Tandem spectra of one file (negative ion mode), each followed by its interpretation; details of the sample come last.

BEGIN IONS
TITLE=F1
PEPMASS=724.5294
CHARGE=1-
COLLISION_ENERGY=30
78.9591 3
259.2433 8 C19H31-
303.2330 100 C20H31O2-
438.2988 12 C21H45NO6P-
724.5297 21 precursor
END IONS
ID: Ion C41H75NO7P-, likely [M-H]- of C41H76NO7P; structure open. Confidence 0.99. Retention time: 835 s.

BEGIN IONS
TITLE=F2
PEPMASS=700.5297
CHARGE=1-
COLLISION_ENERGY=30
97.0280 5
253.2173 19 C16H29O2-
279.2329 100 C18H31O2-
281.2483 4
438.2982 7 C21H45NO6P-
700.5316 19 precursor
END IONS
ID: Ion C39H75NO7P-, likely [M-H]- of C39H76NO7P; structure open. Class: Glycerophospholipids. Confidence 1.00. Retention time: 837 s.

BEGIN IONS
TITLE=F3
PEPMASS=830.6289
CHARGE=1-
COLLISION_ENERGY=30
59.0138 11 C2H3O2-
281.2487 100 C18H33O2-
492.3466 4
756.5938 23
END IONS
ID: Ion C46H89NO9P-, likely [M+CH3COO]- of C44H86NO7P; structure open. Confidence 0.96. Retention time: 837 s.

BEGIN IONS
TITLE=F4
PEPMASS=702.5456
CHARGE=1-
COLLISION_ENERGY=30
253.2179 4 C16H29O2-
255.2332 18 C16H31O2-
281.2487 100 C18H33O2-
438.2997 5 C21H45NO6P-
702.5463 18 precursor
END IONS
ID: Ion C39H77NO7P-, likely [M-H]- of C39H78NO7P; structure open. Class: Glycerophospholipids. Confidence 1.00. Retention time: 838 s.

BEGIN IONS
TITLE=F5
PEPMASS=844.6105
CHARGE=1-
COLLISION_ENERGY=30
59.0137 9 C2H3O2-
78.9591 8 O3P-
97.0304 4 C5H5O2-
152.9959 7 C3H6O5P-
253.2171 6 C16H29O2-
279.2329 11 C18H31O2-
281.2486 100 C18H33O2-
283.2646 6 C18H35O2-
307.2639 6 C20H35O2-
339.3278 4 C22H43O2-
367.3582 8 C24H47O2-
757.5787 6
770.5722 25 C43H81NO8P- loss of C3H6O2
END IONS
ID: Fragments are those of a phosphatidylcholine. Mass fits PC 18:1_18:1, C44H84NO8P, as [M+CH3COO]-. Retention time: 839 s.

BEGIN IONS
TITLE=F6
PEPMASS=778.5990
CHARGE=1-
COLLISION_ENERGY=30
59.0137 15 C2H3O2-
227.2018 16 C14H27O2-
255.2332 100 C16H31O2-
466.3316 5 C23H49NO6P-
704.5620 28 C39H79NO7P- loss of C3H6O2
END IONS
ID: Ion C42H85NO9P-, likely [M+CH3COO]- of C40H82NO7P; structure open. Class: Glycerophospholipids. Confidence 0.93. Retention time: 842 s.

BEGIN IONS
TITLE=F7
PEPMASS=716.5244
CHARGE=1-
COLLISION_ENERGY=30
78.9592 4
97.0268 4
97.0339 4
140.0120 5 C2H7NO4P-
196.0387 3
253.2174 56 C16H29O2-
255.2330 35 C16H31O2-
281.2485 100 C18H33O2-
283.2645 15 C18H35O2-
716.5240 19 precursor
END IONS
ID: Fragments are those of a phosphatidylethanolamine. Mass fits PE 34:1, C39H76NO8P, as [M-H]-. Sum composition; the individual chains are not resolved. Retention time: 845 s.

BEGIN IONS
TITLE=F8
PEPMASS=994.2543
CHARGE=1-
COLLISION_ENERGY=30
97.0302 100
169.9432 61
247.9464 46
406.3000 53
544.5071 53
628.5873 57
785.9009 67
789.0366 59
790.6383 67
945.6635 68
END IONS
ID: Unknown. Retention time: 847 s.

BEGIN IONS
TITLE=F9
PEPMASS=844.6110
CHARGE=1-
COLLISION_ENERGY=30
59.0137 8 C2H3O2-
78.9591 17 O3P-
152.9959 16 C3H6O5P-
168.0430 8 C4H11NO4P-
253.2173 12 C16H29O2-
279.2334 8 C18H31O2-
281.2487 100 C18H33O2-
283.2647 4 C18H35O2-
307.2641 3
339.3268 12 C22H43O2-
367.3582 22 C24H47O2-
503.3508 4
757.5790 16
770.5759 23
844.6070 5 precursor
END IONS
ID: Ion formula C46H87NO10P-; adduct and structure open. Confidence 0.97. Retention time: 851 s.

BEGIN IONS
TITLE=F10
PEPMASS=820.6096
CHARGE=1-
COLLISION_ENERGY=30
59.0137 52 C2H3O2-
60.0171 5
78.9592 3
97.0307 6 C5H5O2-
168.0435 4
255.2331 100 C16H31O2-
281.2491 9 C18H33O2-
282.2519 8
283.2645 42 C18H35O2-
746.5701 33 C41H81NO8P- loss of C3H6O2
END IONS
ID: Level 3: PC 16:0_18:0 | C42H84NO8P | [M+CH3COO]-. Branching and the place of the chain on the backbone are not determined. Retention time: 852 s.

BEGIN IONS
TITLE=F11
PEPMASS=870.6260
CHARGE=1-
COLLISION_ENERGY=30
73.9549 5
78.9590 70 O3P-
80.1119 4
96.9692 5 H2O4P-
97.0260 9
97.0328 20
108.1274 4
152.9960 39 C3H6O5P-
168.0430 45 C4H11NO4P-
201.9792 9
227.8526 5
279.2332 28 C18H31O2-
281.2493 33 C18H33O2-
283.2648 43 C18H35O2-
305.2487 100 C20H33O2-
307.2651 29 C20H35O2-
333.2809 6 C22H37O2-
361.9656 5
365.3417 42 C24H45O2-
367.3594 49 C24H47O2-
501.3334 11 C27H50O6P-
503.3498 9 C27H52O6P-
524.0233 5
590.4579 6 C32H65NO6P-
680.8312 5
783.5918 45 C45H84O8P- loss of C3H5NO2
795.6411 9
796.6469 79
870.6249 13 precursor
END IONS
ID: Level 3: PS 42:2 | C48H90NO10P | [M-H]-. Retention time: 852 s.

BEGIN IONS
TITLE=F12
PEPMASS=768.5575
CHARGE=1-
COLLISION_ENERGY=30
78.9590 5 O3P-
140.0119 5 C2H7NO4P-
196.0386 3
283.2644 53 C18H35O2-
305.2487 100 C20H33O2-
307.2642 5 C20H35O2-
480.3098 3
768.5558 12 precursor
END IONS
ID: Lipid: PE 18:0_20:3 (C43H80NO8P, [M-H]-). Double-bond positions are not determined. Retention time: 857 s.

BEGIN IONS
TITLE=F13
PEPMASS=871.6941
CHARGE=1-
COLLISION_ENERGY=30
78.9591 54 O3P-
97.0310 3
168.0431 56 C4H11NO4P-
797.6562 100 C46H90N2O6P- loss of C3H6O2
END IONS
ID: Ion C49H96N2O8P-, likely [M+CH3COO]- of C47H93N2O6P; structure open. Confidence 0.99. Retention time: 860 s.

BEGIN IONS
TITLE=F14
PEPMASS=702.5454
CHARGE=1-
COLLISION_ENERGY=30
59.0137 25 C2H3O2-
97.0267 5
97.0337 5
253.2169 15 C16H29O2-
255.2333 6 C16H31O2-
281.2486 100 C18H33O2-
438.2987 6 C21H45NO6P-
702.5439 17 precursor
END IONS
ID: Ion formula C39H77NO7P-; adduct and structure open. Confidence 1.00. Retention time: 860 s.

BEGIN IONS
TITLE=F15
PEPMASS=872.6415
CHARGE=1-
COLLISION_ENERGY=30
78.9591 43 O3P-
97.0279 6
152.9960 19 C3H6O5P-
168.0432 28 C4H11NO4P-
253.2169 3
279.2322 3
281.2486 100 C18H33O2-
283.2648 9 C18H35O2-
307.2641 24 C20H35O2-
309.2800 54 C20H37O2-
335.2946 4
367.3582 48 C24H47O2-
503.3502 12 C27H52O6P-
521.3615 4
785.6102 21
797.6536 4
798.6349 57 C46H89NO7P- loss of C2H2O3
872.6404 8 precursor
END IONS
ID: Level 3: PS 18:1_24:0 | C48H92NO10P | [M-H]-. Double-bond positions are not determined. Retention time: 861 s.

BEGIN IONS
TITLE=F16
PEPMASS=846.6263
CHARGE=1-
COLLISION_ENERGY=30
59.0137 13 C2H3O2-
78.9590 11 O3P-
168.0432 11 C4H11NO4P-
255.2329 8 C16H31O2-
281.2486 100 C18H33O2-
283.2643 33 C18H35O2-
309.2799 13 C20H37O2-
772.5837 27 C43H83NO8P- loss of C3H6O2
END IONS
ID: Level 3: PC 18:0_18:1 | C44H86NO8P | [M+CH3COO]-. Retention time: 861 s.

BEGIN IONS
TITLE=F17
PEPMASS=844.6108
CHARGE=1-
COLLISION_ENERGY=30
59.0137 10 C2H3O2-
78.9592 11 O3P-
152.9962 11 C3H6O5P-
168.0431 5 C4H11NO4P-
253.2171 8 C16H29O2-
279.2324 6 C18H31O2-
281.2486 100 C18H33O2-
283.2643 5 C18H35O2-
339.3273 8 C22H43O2-
367.3586 15 C24H47O2-
757.5780 7
770.5732 21
844.6030 4 precursor
END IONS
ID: Ion formula C46H87NO10P-; adduct and structure open. Confidence 0.97. Retention time: 862 s.

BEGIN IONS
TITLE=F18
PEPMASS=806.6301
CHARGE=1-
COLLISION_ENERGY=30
59.0137 15 C2H3O2-
97.0273 3
255.2331 100 C16H31O2-
283.2644 21 C18H35O2-
311.2950 3
494.3598 4
732.5913 34 C41H83NO7P- loss of C3H6O2
END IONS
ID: Ion C44H89NO9P-, likely [M+CH3COO]- of C42H86NO7P; structure open. Confidence 0.96. Retention time: 866 s.

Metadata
Sample origin: Mus musculus
Instrument: Thermo Q Exactive Plus Orbitrap
Preparation in this study: Cell pellets extracted with methyl-tert-butyl ether in HCl/methanol with SPLASH lipid standards; organic phase dried. Reversed-phase C18 LC (Vanquish Horizon), Q Exactive Plus, positive and negative modes, ddMS2.
Run details: method: negative ionization, reversed phase lipidomics; time: 48 hours after transfection; material: Neuro2A cells; strain: N2A Piezo1 knockout cell line; chromatography: Reversed phase; Agilent InfinityLab Poroshell 120 EC-C18 (100 x 3mm,2.7um)
Dataset: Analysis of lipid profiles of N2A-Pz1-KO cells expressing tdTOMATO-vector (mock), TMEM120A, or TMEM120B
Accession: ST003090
